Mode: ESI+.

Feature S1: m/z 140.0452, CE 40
140.046	999	C5H6N3O2+ (precursor)
123.019	31	C5H3N2O2+ (loss of NH3)
116.966	51
97.040	768	C4H5N2O+ (loss of HNCO)
95.024	31	C4H3N2O+ (loss of CH3NO)
70.029	35	C3H4NO+ (loss of C2H2N2O)
69.045	203	C3H5N2+ (loss of C2HNO2)
Call: Likely formula C5H5N3O2 ([M+H]+, ion C5H6N3O2+). Retention time: 6.4 min.
Structure candidates for C5H5N3O2 [M+H]+, most likely first: 5-Formyl-cytosine, Nc1[nH]c(=O)ncc1C=O: 33%; 5-methanimidoyl-1H-pyrimidine-2,4-dione, N=Cc1c[nH]c(=O)[nH]c1=O: 5%; 5-hydroxy-3,4-dihydro-1H-pyrrolo[2,3-d]imidazol-2-one, O=c1[nH]c2cc(O)[nH]c2[nH]1: 4%; other: 58%

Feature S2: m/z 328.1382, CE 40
310.129	672	C15H20NO6+ (loss of H2O)
292.117	306
132.081	576	C9H10N+
120.081	999	C8H10N+
105.008	232
87.032	422
Call: Tentative composition C15H22NO7+. Retention time: 6.4 min.
Structure candidates for C15H21NO7 [M+H]+, most likely first: NC(Cc1ccccc1)C(=O)OCC1(O)OC(CO)C(O)C1O: 17%; other: 83%

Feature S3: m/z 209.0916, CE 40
192.066	303	C10H10NO3+ (loss of NH3)
174.055	349	C10H8NO2+ (loss of H2O + NH3)
150.055	197	C8H8NO2+ (loss of C2H5NO)
147.064	42
146.060	989	C9H8NO+ (loss of CH5NO2)
136.076	384	C8H10NO+ (piece *CC(=O)c1ccccc1N)
132.044	208	C8H6NO+ (loss of C2H7NO2)
120.045	484	C7H6NO+ (piece *C(=O)c1ccccc1N)
118.065	559	C8H8N+ (loss of C2H5NO3)
104.049	110	C7H6N+
99.007	140	C4H3O3+
94.065	999	C6H8N+ (piece *c1ccccc1N)
91.054	92
74.024	290	C2H4NO2+
Call: C10H12N2O3, seen as [M+H]+. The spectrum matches Kynurenine, Nc1ccccc1C(=O)CC(N)C(=O)O (MSI level 2). Compound class: Organic oxygen compounds / Organooxygen compounds. Retention time: 6.5 min.

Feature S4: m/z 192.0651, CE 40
174.055	215	C10H8NO2+ (loss of H2O)
150.055	90	C8H8NO2+ (loss of C2H2O)
147.063	40
146.060	999	C9H8NO+ (loss of CH2O2)
132.044	258	C8H6NO+ (loss of C2H4O2)
128.049	42	C9H6N+ (loss of CH2O2 + H2O)
120.044	71	C7H6NO+ (loss of C3H4O2)
118.065	109	C8H8N+ (loss of C2H2O3)
104.049	160	C7H6N+ (loss of C3H4O3)
99.008	150	C4H3O3+ (loss of C6H7N)
94.065	226	C6H8N+ (loss of C4H2O3)
91.054	50	C7H7+
Call: The ion is C10H10NO3+. Retention time: 6.5 min.

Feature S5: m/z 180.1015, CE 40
180.102	72	C10H14NO2+ (precursor)
135.100	49
134.096	999	C9H12N+ (loss of CH2O2)
129.979	41
119.073	125	C8H9N+•
111.968	47
103.054	52	C8H7+ (loss of C2H7NO2)
Call: Likely formula C10H13NO2 ([M+H]+, ion C10H14NO2+). Retention time: 6.5 min.
Structure candidates for C10H13NO2 [M+H]+, most likely first: N-Methylphenylalanine, CNC(Cc1ccccc1)C(=O)O: 45%; other: 55%

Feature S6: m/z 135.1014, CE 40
127.094	116
118.065	178
59.049	999	C3H7O+ (loss of C3H8O2)
56.965	120
Call: Likely formula C6H14O3 ([M+H]+, ion C6H15O3+). Class: Organooxygen compounds. Retention time: 6.6 min.
Structure candidates for C6H14O3 [M+H]+, most likely first: Diglyme, COCCOCCOC: 16%; poly(propylene glycol) macromolecule, CC(O)COC(C)CO: 8%; 2-(1-hydroxypropan-2-yloxy)propan-1-ol, CC(CO)OC(C)CO: 5%; 1,1'-oxydi-2-propanol, CC(O)COCC(C)O: 4%; other: 67%

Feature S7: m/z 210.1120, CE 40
210.113	999	C11H16NO3+ (precursor)
192.101	823	C11H14NO2+ (loss of H2O)
151.039	772	C8H7O3+ (loss of C3H9N)
146.060	78	C9H8NO+ (loss of C2H8O2)
137.041	76
126.170	69
105.033	542	C7H5O+
102.863	65
94.065	81	C6H8N+
86.956	73
84.959	355
58.065	410	C3H8N+
Call: The ion is C11H16NO3+. Retention time: 6.6 min.

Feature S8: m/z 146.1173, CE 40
122.019	96
101.115	47
100.112	999	C6H14N+ (loss of CH2O2)
83.086	55	C6H11+ (loss of CH5NO2)
72.081	50	C4H10N+ (loss of C3H6O2)
55.055	99	C4H7+ (loss of C3H9NO2)
Call: The ion is C7H16NO2+. Class: Carboxylic acids and derivatives. Retention time: 6.7 min.

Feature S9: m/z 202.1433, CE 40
144.102	130	C7H14NO2+ (loss of C3H6O)
98.096	67	C6H12N+
88.039	999	C3H6NO2+
Call: Likely formula C10H19NO3 ([M+H]+, ion C10H20NO3+). Class: Carboxylic acids and derivatives. Retention time: 6.8 min.
Structure candidates for C10H19NO3 [M+H]+, most likely first: CC(=O)CCNC(CC(C)C)C(=O)O (in silico): 21%; other: 79%

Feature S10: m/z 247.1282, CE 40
247.132	50	C10H19N2O5+ (precursor)
201.124	311	C9H17N2O3+ (loss of CH2O2)
132.102	199	C6H14NO2+
124.087	609
86.097	999	C5H12N+
74.024	434	C2H4NO2+
70.029	387	C3H4NO+
Call: Likely formula C10H18N2O5 ([M+H]+, ion C10H19N2O5+). Retention time: 6.8 min.
Structure candidates for C10H18N2O5 [M+H]+, most likely first: beta-Aspartylleucine, CC(C)CC(NC(=O)CC(N)C(=O)O)C(=O)O: 43%; Asp-Ile, CCC(C)C(NC(=O)C(N)CC(=O)O)C(=O)O: 3%; other: 54%

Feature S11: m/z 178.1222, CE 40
178.122	713	C11H16NO+ (precursor)
160.076	61
147.963	43
146.962	60
128.952	48
119.049	843	C8H7O+ (loss of C3H9N)
91.054	999	C7H7+ (loss of C4H9NO)
84.959	44
59.073	57
58.066	463	C3H8N+
55.935	145
Call: The ion is C11H16NO+. Retention time: 6.9 min.
Structure candidates for C11H16NO [M]+, most likely first: (3-formylphenyl)methyl-trimethylazanium, C[N+](C)(C)Cc1cccc(C=O)c1: 34%; (2-formylphenyl)methyl-trimethylazanium, C[N+](C)(C)Cc1ccccc1C=O: 27%; trimethyl(phenacyl)azanium, C[N+](C)(C)CC(=O)c1ccccc1: 16%; (4-formylphenyl)methyl-trimethylazanium, C[N+](C)(C)Cc1ccc(C=O)cc1: 4%; other: 19%

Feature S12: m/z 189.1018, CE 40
189.102	999	C11H13N2O+ (precursor)
174.079	209	C10H10N2O+•
172.076	170	C11H10NO+ (loss of NH3)
163.095	33
162.091	779	C10H12NO+ (loss of HCN)
160.076	175	C10H10NO+ (loss of CH3N)
147.068	216	C9H9NO+•
145.064	102	C10H9O+ (loss of CH4N2)
144.081	123	C10H10N+ (loss of CH3NO)
88.952	54
84.960	46
Call: The ion is C11H13N2O+. Retention time: 7.0 min.

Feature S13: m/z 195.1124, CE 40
195.112	916	C10H15N2O2+ (precursor)
135.043	93	C8H7O2+ (loss of C2H8N2)
98.060	632	C5H8NO+ (loss of C5H7NO)
91.054	56	C7H7+
71.068	41
70.065	999	C4H8N+
Call: The ion is C10H15N2O2+. Retention time: 7.0 min.

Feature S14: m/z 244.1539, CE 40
214.934	180
156.155	171
140.107	180	C8H14NO+
130.050	980	C5H8NO3+
84.044	999	C4H6NO+
65.074	159
Call: The ion is C12H22NO4+. Retention time: 7.1 min.

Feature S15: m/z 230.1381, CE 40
230.139	124	C11H20NO4+ (precursor)
132.102	217	C6H14NO2+ (loss of C5H6O2)
99.044	107	C5H7O2+
86.097	999	C5H12N+
65.951	85
Call: The ion is C11H20NO4+. Class: Carboxylic acids and derivatives. Retention time: 7.1 min.

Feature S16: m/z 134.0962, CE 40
134.096	857	C9H12N+ (precursor)
106.065	999	C7H8N+ (loss of C2H4)
56.965	69
Call: The ion is C9H12N+. Retention time: 7.3 min.
Structure candidates for C9H11N [M+H]+, most likely first: 1,2,3,4-Tetrahydroquinoline, c1ccc2c(c1)CCCN2: 29%; other: 71%

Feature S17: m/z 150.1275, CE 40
150.128	264	C10H16N+ (precursor)
128.019	46
122.019	277
105.003	62
100.024	74
99.003	153
91.054	999	C7H7+ (loss of C3H9N)
73.065	73
59.049	86
58.065	77	C3H8N+ (loss of C7H8)
Call: The ion is C10H16N+. Class: Benzene and substituted derivatives. Retention time: 7.3 min.
Structure candidates, most likely first: Benzyltrimethylammonium, C[N+](C)(C)Cc1ccccc1 as [M]+: 37%; Methamphetamine, CNC(C)Cc1ccccc1 as [M+H]+: 6%; other: 57%

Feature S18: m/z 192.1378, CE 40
192.138	658	C12H18NO+ (precursor)
133.065	984	C9H9O+ (loss of C3H9N)
128.019	53
105.070	999	C8H9+ (loss of C4H9NO)
58.065	258	C3H8N+
Call: The ion is C12H18NO+. Retention time: 7.4 min.
Structure candidates for C12H18NO [M]+, most likely first: (4-acetylphenyl)methyl-trimethylazanium, CC(=O)c1ccc(C[N+](C)(C)C)cc1: 30%; other: 70%

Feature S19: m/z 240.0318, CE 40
240.033	168	C10H10NO4S+ (precursor)
161.079	80
160.076	999	C10H10NO+ (loss of SO3)
142.065	260	C10H8N+ (loss of H2O4S)
115.054	150	C9H7+
Call: Likely formula C10H9NO4S ([M+H]+, ion C10H10NO4S+). Retention time: 7.4 min.
Structure candidates for C10H9NO4S [M+H]+, most likely first: Cc1cc(OS(=O)(=O)O)nc2ccccc12 (in silico): 9%; quinolin-2-ylmethyl hydrogen sulfate, O=S(=O)(O)OCc1ccc2ccccc2n1 (in silico): 4%; other: 87%

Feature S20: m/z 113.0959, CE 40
113.096	524	C7H13O+ (precursor)
108.958	95
107.012	47
99.006	48
98.007	254
95.086	999	C7H11+ (loss of H2O)
91.057	309
91.001	40
90.948	132
89.002	142
72.937	218
68.050	44
67.055	211	C5H7+ (loss of C2H6O)
60.958	60
56.965	49
Call: Likely formula C7H12O ([M+H]+, ion C7H13O+). Class: Organooxygen compounds. Retention time: 7.4 min.
Structure candidates for C7H12O [M+H]+, most likely first: 2-methylcyclohexanone, CC1CCCCC1=O: 28%; 4-Heptenal, CCC=CCCC=O: 8%; other: 64%

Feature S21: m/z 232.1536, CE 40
232.154	142	C11H22NO4+ (precursor)
85.028	999	C4H5O2+
72.081	510	C4H10N+
60.081	42	C3H10N+
55.055	94	C4H7+
Call: [M+H]+ of CAR 4:0, C11H21NO4 (rule-based lipid annotation). Retention time: 7.5 min.

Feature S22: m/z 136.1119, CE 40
136.112	999	C9H14N+ (precursor)
121.089	246	C8H11N+•
120.081	91	C8H10N+ (loss of CH4)
95.054	20
91.054	23	C7H7+ (loss of C2H7N)
Call: The ion is C9H14N+. Retention time: 7.5 min.

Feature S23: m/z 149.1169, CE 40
125.961	86
122.019	231
107.951	47
99.003	113
97.008	60
91.054	179
73.065	891	C4H9O+ (loss of C3H8O2)
71.929	55
59.049	999	C3H7O+ (loss of C4H10O2)
Call: Likely formula C7H16O3 ([M+H]+, ion C7H17O3+). Class: Organooxygen compounds. Retention time: 7.5 min.

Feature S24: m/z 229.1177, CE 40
183.113	944	C9H15N2O2+ (loss of CH2O2)
156.121	49
155.118	999	C8H15N2O+ (loss of C2H2O3)
138.091	320	C8H12NO+ (loss of C2H5NO3)
115.050	823	C4H7N2O2+
113.107	225	C6H13N2+
112.112	130	C7H14N+
112.076	97	C6H10NO+
99.055	187	C4H7N2O+
98.023	152	C4H4NO2+
97.040	218	C4H5N2O+
96.044	46	C5H6NO+
87.055	84	C3H7N2O+
86.096	468	C5H12N+
73.040	129	C2H5N2O+
70.029	456	C3H4NO+
69.070	310	C5H9+
56.050	102	C3H6N+
Call: Likely formula C10H16N2O4 ([M+H]+, ion C10H17N2O4+). Class: Carboxylic acids and derivatives. Retention time: 7.5 min.

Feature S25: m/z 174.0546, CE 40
174.055	225	C10H8NO2+ (precursor)
147.063	69
146.060	999	C9H8NO+ (loss of CO)
128.049	167	C9H6N+ (loss of CH2O2)
Call: Likely formula C10H7NO2 ([M+H]+, ion C10H8NO2+). Retention time: 7.6 min.
Structure candidates for C10H7NO2 [M+H]+, most likely first: 2-quinolinecarboxylic acid, O=C(O)c1ccc2ccccc2n1: 47%; other: 53%

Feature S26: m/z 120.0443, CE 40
120.045	733	C7H6NO+ (precursor)
97.008	233
92.049	999	C6H6N+ (loss of CO)
74.060	62
65.039	290	C5H5+ (loss of C2HNO)
60.045	49
56.965	44
Call: The ion is C7H6NO+. Retention time: 7.7 min.

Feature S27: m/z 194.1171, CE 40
194.117	999	C11H16NO2+ (precursor)
162.891	101
139.123	132
135.044	859	C8H7O2+ (loss of C3H9N)
107.049	451	C7H7O+ (loss of C4H9NO)
82.933	163
59.049	485	C3H7O+
Call: The ion is C11H16NO2+. Retention time: 7.7 min.

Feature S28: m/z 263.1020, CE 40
217.096	263
215.032	204
203.079	248
202.107	247
175.086	442	C10H11N2O+ (loss of C3H4O3)
158.060	963	C10H8NO+
157.076	999	C10H9N2+
132.045	277	C8H6NO+
130.065	848	C9H8N+
81.040	234
70.029	330	C3H4NO+
Call: Likely formula C13H14N2O4 ([M+H]+, ion C13H15N2O4+). Class: Indoles and derivatives. Retention time: 8.0 min.
Structure candidates for C13H14N2O4 [M+H]+, most likely first: CC(=O)N1C(C(=O)O)CC2(O)c3ccccc3NC12: 40%; 2-acetamido-3-(2-oxo-1,3-dihydroindol-3-yl)propanoic acid, CC(=O)NC(CC1C(=O)Nc2ccccc21)C(=O)O: 16%; other: 44%

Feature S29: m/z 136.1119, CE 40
136.112	999	C9H14N+ (precursor)
94.065	81	C6H8N+ (loss of C3H6)
93.058	106	C6H7N+•
85.958	72
65.012	87
Call: The ion is C9H14N+. Retention time: 8.0 min.

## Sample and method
Organism or sample type: Canis lupus familiaris
Instrument: Thermo Q Exactive Orbitrap
Sample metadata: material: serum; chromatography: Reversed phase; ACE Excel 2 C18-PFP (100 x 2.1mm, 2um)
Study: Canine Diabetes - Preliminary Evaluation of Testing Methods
